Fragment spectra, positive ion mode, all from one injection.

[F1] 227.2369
**abundant [50-100%]** 55.055 [C4H7+] 69.070 [C5H9+] 83.086 [C6H11+] 97.101 [C7H13+]
**less abundant [10-50%]** 57.070 [C4H9+] 67.054 [C5H7+] 71.086 [C5H11+] 79.054 81.070 [C6H9+] 86.096 93.070 95.086 [C7H11+] 97.065 107.085 109.101 [C8H13+] 111.117 [C8H15+] 121.101 135.117
-> Level 4: C15H30O | [M+H]+. RT 0.1 min.

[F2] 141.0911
**abundant [50-100%]** 81.070 [C6H9+ loss of C2H4O2]
**less abundant [10-50%]** 67.054 [C5H7+ loss of C3H6O2] 72.081 79.054 [C6H7+ loss of C2H6O2] 95.086 [C7H11+ loss of CH2O2]
**low abundance [0-10%]** 70.065 71.049 81.034 84.081 85.028 95.060 97.065 [C6H9O+ loss of C2H4O] 99.080 [C6H11O+ loss of C2H2O] 109.065 113.071 123.056 141.091 [precursor]
-> Composition C8H13O2+; not identified further. RT 2.6 min.

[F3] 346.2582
**abundant [50-100%]** 60.045
**less abundant [10-50%]** 86.096 274.170 346.260 [precursor]
**low abundance [0-10%]** 67.054 [C5H7+] 70.065 72.081 81.070 84.081 109.101 [C8H13+] 139.112 142.122 155.107 [C9H15O2+] 160.133 [C8H18NO2+] 173.117 [C9H17O3+] 211.133 232.154 [C11H22NO4+] 273.167
-> Ion formula probably C18H36NO5+. Another ion of the same compound would help confirm this. RT 2.6 min.

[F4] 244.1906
**abundant [50-100%]** 198.185 [C12H24NO+ loss of CH2O2]
**less abundant [10-50%]** 86.096 [C5H12N+] 244.191 [precursor]
**low abundance [0-10%]** 55.055 [C4H7+] 67.054 69.070 [C5H9+] 70.065 72.081 [C4H10N+] 84.081 [C5H10N+] 95.086 [C7H11+] 112.051 124.112 130.123 142.123 156.138 [C9H18NO+ loss of C4H8O2] 180.174 184.170 226.180
-> Level 3: related to the [M+H]+ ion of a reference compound, CCC=CCCCNC(C(=O)O)C(C)C, with +CH2O (+30.0106 Da). So [M+H]+ of C13H25NO3. Treat the relationship as a lead only. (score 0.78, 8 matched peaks). RT 2.6 min.

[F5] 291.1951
**abundant [50-100%]** 273.185 [C18H25O2+ loss of H2O] 291.195 [precursor]
**less abundant [10-50%]** 55.055 [C4H7+] 67.054 [C5H7+] 79.054 [C6H7+] 81.070 [C6H9+] 91.054 [C7H7+] 93.070 [C7H9+] 95.086 [C7H11+] 105.070 [C8H9+] 107.086 [C8H11+] 117.070 [C9H9+] 119.086 [C9H11+] 131.086 [C10H11+] 145.101 [C11H13+] 147.080 [C10H11O+] 149.096 161.096 [C11H13O+]
-> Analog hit: Prostaglandin A1 | CCCCCC(O)C=CC1C=CC(=O)C1CCCCCCC(=O)O | [M+H-H2O]+ | delta -28.0313 | -C2H4. That gives C18H27O3+. Treat the relationship as a lead only. RT 2.7 min.

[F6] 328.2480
**abundant [50-100%]** 70.065 [C4H8N+] 100.112 [C6H14N+] 172.133 [C9H18NO2+]
**less abundant [10-50%]** 55.055 [C4H7+] 67.054 [C5H7+] 71.086 [C5H11+] 72.081 [C4H10N+] 79.054 [C6H7+] 81.070 [C6H9+] 93.070 [C7H9+] 95.086 [C7H11+] 109.101 [C8H13+] 142.123 [C8H16NO+] 154.122 [C9H16NO+] 196.133 [C11H18NO2+] 211.133 [C12H19O3+] 292.199 328.249 [precursor]
-> Ion formula probably C18H34NO4+. RT 2.7 min.

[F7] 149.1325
**abundant [50-100%]** 79.054 [C6H7+ loss of C5H10] 81.070 [C6H9+ loss of C5H8] 93.070 [C7H9+ loss of C4H8] 107.085 [C8H11+ loss of C3H6] 149.133 [precursor]
**less abundant [10-50%]** 55.055 [C4H7+ loss of C7H10] 65.039 [C5H5+ loss of C6H12] 67.054 [C5H7+ loss of C6H10] 69.070 [C5H9+ loss of C6H8] 91.054 [C7H7+ loss of C4H10] 95.086 [C7H11+ loss of C4H6] 105.034 105.070 [C8H9+ loss of C3H8] 107.049 121.028 121.101 [C9H13+ loss of C2H4] 131.086
**low abundance [0-10%]** 55.018
-> Composition C11H17+; not identified further. RT 2.7 min.

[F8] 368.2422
**abundant [50-100%]** 368.245 [precursor]
**less abundant [10-50%]** 55.055 [C4H7+] 60.045 [C2H6NO+] 67.054 [C5H7+] 69.070 [C5H9+] 79.054 [C6H7+] 81.070 [C6H9+] 86.096 [C5H12N+] 93.070 [C7H9+] 95.085 [C7H11+] 105.070 [C8H9+] 109.065 [C7H9O+] 112.076 [C6H10NO+] 128.107 [C7H14NO+] 290.211 [C18H28NO2+ loss of C2H6O3] 291.196 [C18H27O3+ loss of C2H7NO2] 308.223 [C18H30NO3+ loss of C2H4O2] 350.233 [C20H32NO4+ loss of H2O]
-> Ion formula probably C20H34NO5+. RT 2.8 min.

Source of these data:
Source: Mus musculus
Mass spectrometer: Q Exactive
Setting: 7.5 cm from anus
Treatment: Trypanosoma cruzi infection
Material: large intestine tissue
Health: Chagas disease
Time: 89 days post infection
Method: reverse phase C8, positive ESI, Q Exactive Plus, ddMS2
Data set: Mice GIMap Large-Intestine Positive
